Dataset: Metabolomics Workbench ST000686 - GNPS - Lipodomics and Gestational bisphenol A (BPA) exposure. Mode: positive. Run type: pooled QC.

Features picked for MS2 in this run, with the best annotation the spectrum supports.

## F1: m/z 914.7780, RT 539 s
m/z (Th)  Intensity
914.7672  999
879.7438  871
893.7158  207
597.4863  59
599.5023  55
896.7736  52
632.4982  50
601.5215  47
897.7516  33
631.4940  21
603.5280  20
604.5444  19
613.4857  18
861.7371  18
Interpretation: C57H104NO7+; most likely C57H100O7 as [M+NH4]+. No structure assigned. Likely class: Glycerolipids.
Fragment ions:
- m/z 597.4863 C39H65O4+
- m/z 599.5023 C39H67O4+
- m/z 601.5215 C39H69O4+
- m/z 879.7438 C57H99O6+ (H2O + NH3 lost)
- m/z 896.7736 C57H102NO6+ (H2O lost)

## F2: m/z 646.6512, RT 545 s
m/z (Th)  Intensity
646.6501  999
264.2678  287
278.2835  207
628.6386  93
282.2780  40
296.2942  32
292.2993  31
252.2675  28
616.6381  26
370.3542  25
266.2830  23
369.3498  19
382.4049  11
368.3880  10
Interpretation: Composition C43H84NO2+; not identified further.
Fragment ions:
- m/z 252.2675 C17H34N+
- m/z 264.2678 C18H34N+
- m/z 266.2830 C18H36N+
- m/z 278.2835 C19H36N+
- m/z 282.2780 C18H36NO+
- m/z 292.2993 C20H38N+
- m/z 296.2942 C19H38NO+
- m/z 616.6381 C42H82NO+ (CH2O lost)
- m/z 628.6386 C43H82NO+ (H2O lost)
- m/z 646.6501 precursor

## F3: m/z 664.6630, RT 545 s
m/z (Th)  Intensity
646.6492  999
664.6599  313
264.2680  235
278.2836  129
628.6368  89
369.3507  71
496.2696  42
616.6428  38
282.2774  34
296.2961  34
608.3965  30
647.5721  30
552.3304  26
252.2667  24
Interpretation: C43H86NO3+; most likely C43H85NO3 as [M+H]+. No structure assigned. Likely class: Sphingolipids.
Fragment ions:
- m/z 264.2680 C18H34N+
- m/z 278.2836 C19H36N+
- m/z 628.6368 C43H82NO+ (2 H2O lost)
- m/z 646.6492 C43H84NO2+ (H2O lost)
- m/z 664.6599 precursor

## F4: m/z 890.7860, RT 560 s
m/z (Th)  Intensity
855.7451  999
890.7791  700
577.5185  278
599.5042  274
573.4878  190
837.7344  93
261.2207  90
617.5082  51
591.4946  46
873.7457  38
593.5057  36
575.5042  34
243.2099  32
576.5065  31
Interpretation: C55H104NO7+; most likely C55H100O7 as [M+NH4]+. No structure assigned.
Fragment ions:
- m/z 261.2207 C18H29O+
- m/z 573.4878 C37H65O4+
- m/z 577.5185 C37H69O4+
- m/z 591.4946 C37H67O5+
- m/z 617.5082 C39H69O5+
- m/z 837.7344 C55H97O5+ (2 H2O + NH3 lost)
- m/z 855.7451 C55H99O6+ (H2O + NH3 lost)
- m/z 890.7791 precursor

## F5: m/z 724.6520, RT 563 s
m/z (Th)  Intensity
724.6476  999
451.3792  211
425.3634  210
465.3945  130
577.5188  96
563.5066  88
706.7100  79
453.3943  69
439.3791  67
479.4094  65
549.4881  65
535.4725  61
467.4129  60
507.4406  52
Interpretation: C44H86NO6+; most likely C44H82O6 as [M+NH4]+. No structure assigned.
Fragment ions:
- m/z 425.3634 C26H49O4+
- m/z 439.3791 C27H51O4+
- m/z 451.3792 C28H51O4+
- m/z 453.3943 C28H53O4+
- m/z 465.3945 C29H53O4+
- m/z 479.4094 C30H55O4+
- m/z 507.4406 C32H59O4+
- m/z 535.4725 C34H63O4+
- m/z 549.4881 C35H65O4+
- m/z 577.5188 C37H69O4+
- m/z 724.6476 precursor

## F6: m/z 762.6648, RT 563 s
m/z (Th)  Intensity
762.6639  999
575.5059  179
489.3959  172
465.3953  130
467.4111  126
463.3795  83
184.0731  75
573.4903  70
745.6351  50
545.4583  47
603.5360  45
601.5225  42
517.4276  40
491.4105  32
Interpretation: The ion is best explained as C47H88NO6+.
Fragment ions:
- m/z 184.0731 C9H12O4+•
- m/z 463.3795 C29H51O4+
- m/z 465.3953 C29H53O4+
- m/z 467.4111 C29H55O4+
- m/z 489.3959 C31H53O4+
- m/z 491.4105 C31H55O4+
- m/z 517.4276 C33H57O4+
- m/z 545.4583 C35H61O4+
- m/z 573.4903 C37H65O4+
- m/z 575.5059 C37H67O4+
- m/z 603.5360 C39H71O4+
- m/z 745.6351 C47H85O6+ (NH3 lost)
- m/z 762.6639 precursor

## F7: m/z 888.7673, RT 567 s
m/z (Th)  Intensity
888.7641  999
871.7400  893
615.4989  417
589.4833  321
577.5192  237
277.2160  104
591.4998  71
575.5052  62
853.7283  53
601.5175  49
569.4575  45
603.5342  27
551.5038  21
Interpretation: C55H102NO7+; most likely C55H98O7 as [M+NH4]+. No structure assigned. Likely class: Glycerolipids.
Fragment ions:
- m/z 277.2160 C18H29O2+
- m/z 575.5052 C37H67O4+
- m/z 577.5192 C37H69O4+
- m/z 589.4833 C37H65O5+
- m/z 591.4998 C37H67O5+
- m/z 601.5175 C39H69O4+
- m/z 615.4989 C39H67O5+
- m/z 853.7283 C55H97O6+ (H2O + NH3 lost)
- m/z 871.7400 C55H99O7+ (NH3 lost)
- m/z 888.7641 precursor

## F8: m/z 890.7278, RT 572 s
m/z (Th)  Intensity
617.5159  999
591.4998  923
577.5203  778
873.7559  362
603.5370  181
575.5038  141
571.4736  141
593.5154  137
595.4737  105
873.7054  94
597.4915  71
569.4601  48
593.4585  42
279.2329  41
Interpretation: Composition C57H96NO6+; not identified further. Likely class: Glycerolipids.
Fragment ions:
- m/z 279.2329 C18H31O2+
- m/z 575.5038 C37H67O4+
- m/z 593.4585 C39H61O4+
- m/z 595.4737 C39H63O4+

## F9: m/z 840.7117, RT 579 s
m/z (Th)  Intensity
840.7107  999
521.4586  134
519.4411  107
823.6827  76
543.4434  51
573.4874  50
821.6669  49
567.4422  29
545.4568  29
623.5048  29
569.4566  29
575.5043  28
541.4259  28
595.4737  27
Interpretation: Composition C53H94NO6+; not identified further. Likely class: Glycerolipids.
Fragment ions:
- m/z 519.4411 C33H59O4+
- m/z 541.4259 C35H57O4+
- m/z 543.4434 C35H59O4+
- m/z 545.4568 C35H61O4+
- m/z 567.4422 C37H59O4+
- m/z 569.4566 C37H61O4+
- m/z 573.4874 C37H65O4+
- m/z 575.5043 C37H67O4+
- m/z 595.4737 C39H63O4+
- m/z 623.5048 C41H67O4+
- m/z 823.6827 C53H91O6+ (NH3 lost)
- m/z 840.7107 precursor

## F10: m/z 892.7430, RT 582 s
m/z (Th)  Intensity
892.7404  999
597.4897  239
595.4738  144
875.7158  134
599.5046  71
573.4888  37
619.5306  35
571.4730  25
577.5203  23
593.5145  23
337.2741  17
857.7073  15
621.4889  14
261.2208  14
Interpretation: Composition C57H98NO6+; not identified further. Likely class: Glycerolipids.
Fragment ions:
- m/z 261.2208 C18H29O+
- m/z 337.2741 C21H37O3+
- m/z 571.4730 C37H63O4+
- m/z 573.4888 C37H65O4+
- m/z 593.5145 C37H69O5+
- m/z 595.4738 C39H63O4+
- m/z 597.4897 C39H65O4+
- m/z 619.5306 C39H71O5+
- m/z 621.4889 C41H65O4+
- m/z 875.7158 C57H95O6+ (NH3 lost)
- m/z 892.7404 precursor

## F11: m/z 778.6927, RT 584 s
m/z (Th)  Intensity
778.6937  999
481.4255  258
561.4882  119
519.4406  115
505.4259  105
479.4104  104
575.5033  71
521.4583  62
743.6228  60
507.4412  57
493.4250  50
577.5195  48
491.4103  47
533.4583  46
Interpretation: Level 3: TG 45:2 | C48H88O6 | [M+NH4]+.
Fragment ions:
- m/z 479.4104 C30H55O4+
- m/z 481.4255 C30H57O4+
- m/z 491.4103 C31H55O4+
- m/z 493.4250 C31H57O4+
- m/z 505.4259 C32H57O4+
- m/z 507.4412 C32H59O4+
- m/z 519.4406 C33H59O4+
- m/z 521.4583 C33H61O4+
- m/z 533.4583 C34H61O4+
- m/z 561.4882 C36H65O4+
- m/z 575.5033 C37H67O4+
- m/z 577.5195 C37H69O4+
- m/z 778.6937 precursor

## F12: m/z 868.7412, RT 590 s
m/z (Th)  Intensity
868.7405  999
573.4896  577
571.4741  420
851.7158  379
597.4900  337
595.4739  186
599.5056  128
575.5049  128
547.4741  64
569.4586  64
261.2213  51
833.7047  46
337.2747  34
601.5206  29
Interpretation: Composition C55H98NO6+; not identified further.
Fragment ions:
- m/z 261.2213 C18H29O+
- m/z 337.2747 C21H37O3+
- m/z 569.4586 C37H61O4+
- m/z 571.4741 C37H63O4+
- m/z 573.4896 C37H65O4+
- m/z 595.4739 C39H63O4+
- m/z 597.4900 C39H65O4+
- m/z 599.5056 C39H67O4+
- m/z 601.5206 C39H69O4+
- m/z 833.7047 C55H93O5+ (H2O + NH3 lost)
- m/z 851.7158 C55H95O6+ (NH3 lost)
- m/z 868.7405 precursor

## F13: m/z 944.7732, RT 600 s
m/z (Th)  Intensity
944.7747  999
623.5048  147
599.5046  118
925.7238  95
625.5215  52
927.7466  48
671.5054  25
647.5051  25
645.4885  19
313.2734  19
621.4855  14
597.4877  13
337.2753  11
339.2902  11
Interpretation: Composition C61H102NO6+; not identified further. Likely class: Glycerolipids.
Fragment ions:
- m/z 313.2734 C19H37O3+
- m/z 339.2902 C21H39O3+
- m/z 597.4877 C39H65O4+
- m/z 621.4855 C41H65O4+
- m/z 645.4885 C43H65O4+
- m/z 647.5051 C43H67O4+
- m/z 671.5054 C45H67O4+
- m/z 927.7466 C61H99O6+ (NH3 lost)
- m/z 944.7747 precursor

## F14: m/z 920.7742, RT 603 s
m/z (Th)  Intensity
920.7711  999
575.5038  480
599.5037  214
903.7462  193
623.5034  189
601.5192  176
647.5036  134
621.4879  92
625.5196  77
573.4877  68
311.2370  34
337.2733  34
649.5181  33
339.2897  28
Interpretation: Lipid: TG 56:8 (C59H98O6, [M+NH4]+).
Fragment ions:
- m/z 311.2370 C22H31O+
- m/z 337.2733 C21H37O3+
- m/z 339.2897 C21H39O3+
- m/z 573.4877 C37H65O4+
- m/z 575.5038 C37H67O4+
- m/z 599.5037 C39H67O4+
- m/z 601.5192 C39H69O4+
- m/z 621.4879 C41H65O4+
- m/z 623.5034 C41H67O4+
- m/z 625.5196 C41H69O4+
- m/z 647.5036 C43H67O4+
- m/z 649.5181 C43H69O4+
- m/z 903.7462 C59H99O6+ (NH3 lost)
- m/z 920.7711 precursor

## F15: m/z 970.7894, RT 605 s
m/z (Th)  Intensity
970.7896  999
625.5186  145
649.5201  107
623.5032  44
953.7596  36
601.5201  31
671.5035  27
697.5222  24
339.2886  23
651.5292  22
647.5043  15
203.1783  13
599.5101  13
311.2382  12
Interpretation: Level 3: TG 60:11 | C63H100O6 | [M+NH4]+. Sum composition; the individual chains are not resolved.
Fragment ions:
- m/z 203.1783 C15H23+
- m/z 311.2382 C22H31O+
- m/z 339.2886 C21H39O3+
- m/z 601.5201 C39H69O4+
- m/z 623.5032 C41H67O4+
- m/z 625.5186 C41H69O4+
- m/z 647.5043 C43H67O4+
- m/z 649.5201 C43H69O4+
- m/z 651.5292 C43H71O4+
- m/z 671.5035 C45H67O4+
- m/z 697.5222 C47H69O4+
- m/z 953.7596 C63H101O6+ (NH3 lost)
- m/z 970.7896 precursor

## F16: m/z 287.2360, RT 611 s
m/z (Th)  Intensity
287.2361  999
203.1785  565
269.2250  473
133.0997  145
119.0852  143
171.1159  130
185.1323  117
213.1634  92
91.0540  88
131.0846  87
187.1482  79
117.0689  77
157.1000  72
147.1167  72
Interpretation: Composition C20H31O+; not identified further. May be an in-source fragment.
Fragment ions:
- m/z 91.0540 C7H7+
- m/z 117.0689 C9H9+
- m/z 119.0852 C9H11+
- m/z 131.0846 C10H11+
- m/z 147.1167 C11H15+
- m/z 157.1000 C12H13+
- m/z 171.1159 C13H15+
- m/z 185.1323 C14H17+
- m/z 187.1482 C14H19+
- m/z 203.1785 C15H23+ (C5H8O lost)
- m/z 213.1634 C16H21+ (C4H10O lost)
- m/z 269.2250 C20H29+ (H2O lost)
- m/z 287.2361 precursor

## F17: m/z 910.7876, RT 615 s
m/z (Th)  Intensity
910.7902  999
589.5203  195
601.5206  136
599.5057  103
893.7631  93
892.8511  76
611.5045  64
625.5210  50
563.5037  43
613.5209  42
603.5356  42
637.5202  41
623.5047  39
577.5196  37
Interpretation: Composition C58H104NO6+; not identified further. Likely class: Glycerolipids.
Fragment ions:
- m/z 563.5037 C36H67O4+
- m/z 577.5196 C37H69O4+
- m/z 599.5057 C39H67O4+
- m/z 601.5206 C39H69O4+
- m/z 603.5356 C39H71O4+
- m/z 611.5045 C40H67O4+
- m/z 613.5209 C40H69O4+
- m/z 623.5047 C41H67O4+
- m/z 625.5210 C41H69O4+
- m/z 637.5202 C42H69O4+
- m/z 893.7631 C58H101O6+ (NH3 lost)
- m/z 910.7902 precursor

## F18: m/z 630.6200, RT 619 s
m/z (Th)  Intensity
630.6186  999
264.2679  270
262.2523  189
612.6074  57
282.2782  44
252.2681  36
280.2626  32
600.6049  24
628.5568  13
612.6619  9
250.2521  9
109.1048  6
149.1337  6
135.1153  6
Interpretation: Fragments are those of a ceramide. Mass fits Cer 42:2;O2, C42H81NO3, as [M+H-H2O]+.
Fragment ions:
- m/z 252.2681 C17H34N+
- m/z 262.2523 C18H32N+
- m/z 264.2679 C18H34N+
- m/z 280.2626 C18H34NO+
- m/z 282.2782 C18H36NO+
- m/z 600.6049 C41H78NO+ (CH2O lost)
- m/z 612.6074 C42H78NO+ (H2O lost)
- m/z 630.6186 precursor

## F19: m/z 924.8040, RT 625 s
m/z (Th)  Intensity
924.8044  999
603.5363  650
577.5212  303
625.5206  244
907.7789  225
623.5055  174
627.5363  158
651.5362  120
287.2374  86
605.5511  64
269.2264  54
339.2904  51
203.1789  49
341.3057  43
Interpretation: Composition C59H106NO6+; not identified further. Likely class: Glycerolipids.
Fragment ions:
- m/z 203.1789 C15H23+
- m/z 269.2264 C20H29+
- m/z 287.2374 C20H31O+
- m/z 339.2904 C21H39O3+
- m/z 341.3057 C21H41O3+
- m/z 605.5511 C39H73O4+
- m/z 623.5055 C41H67O4+
- m/z 625.5206 C41H69O4+
- m/z 627.5363 C41H71O4+
- m/z 651.5362 C43H71O4+
- m/z 907.7789 C59H103O6+ (NH3 lost)
- m/z 924.8044 precursor

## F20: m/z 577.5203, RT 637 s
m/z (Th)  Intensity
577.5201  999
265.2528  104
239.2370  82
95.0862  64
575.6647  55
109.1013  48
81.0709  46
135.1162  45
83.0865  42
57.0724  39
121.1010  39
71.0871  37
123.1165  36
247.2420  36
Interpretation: Composition C37H69O4+; not identified further. Likely class: Glycerolipids.
Fragment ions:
- m/z 83.0865 C6H11+
- m/z 95.0862 C7H11+
- m/z 109.1013 C8H13+
- m/z 121.1010 C9H13+
- m/z 123.1165 C9H15+
- m/z 135.1162 C10H15+
- m/z 239.2370 C16H31O+
- m/z 247.2420 C18H31+
- m/z 265.2528 C18H33O+
- m/z 577.5201 precursor

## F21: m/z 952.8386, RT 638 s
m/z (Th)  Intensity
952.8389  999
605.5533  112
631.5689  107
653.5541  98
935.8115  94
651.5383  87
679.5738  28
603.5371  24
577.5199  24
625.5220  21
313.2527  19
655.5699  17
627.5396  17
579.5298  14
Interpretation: Precursor ion composition C61H110NO6+; no structure assigned.
Fragment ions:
- m/z 313.2527 C22H33O+
- m/z 577.5199 C37H69O4+
- m/z 579.5298 C37H71O4+
- m/z 625.5220 C41H69O4+
- m/z 651.5383 C39H73NO6+•
- m/z 679.5738 C41H77NO6+•
- m/z 952.8389 precursor

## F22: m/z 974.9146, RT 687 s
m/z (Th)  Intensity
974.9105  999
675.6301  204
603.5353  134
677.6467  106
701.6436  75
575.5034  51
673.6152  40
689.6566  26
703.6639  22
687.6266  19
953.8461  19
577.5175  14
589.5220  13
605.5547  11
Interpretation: triacylglycerol; TG 59:2; C62H116O6; [M+NH4]+.
Fragment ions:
- m/z 575.5034 C37H67O4+
- m/z 577.5175 C37H69O4+
- m/z 589.5220 C38H69O4+
- m/z 603.5353 C39H71O4+
- m/z 673.6152 C44H81O4+
- m/z 675.6301 C44H83O4+
- m/z 677.6467 C44H85O4+
- m/z 687.6266 C45H83O4+
- m/z 701.6436 C46H85O4+
- m/z 974.9105 precursor

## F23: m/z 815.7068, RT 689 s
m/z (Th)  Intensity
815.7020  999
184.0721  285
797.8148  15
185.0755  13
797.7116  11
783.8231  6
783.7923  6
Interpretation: Lipid: SM 42:1;O2 (C47H95N2O6P, [M+H]+).
Fragment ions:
- m/z 184.0721 C5H15NO4P+
- m/z 815.7020 precursor
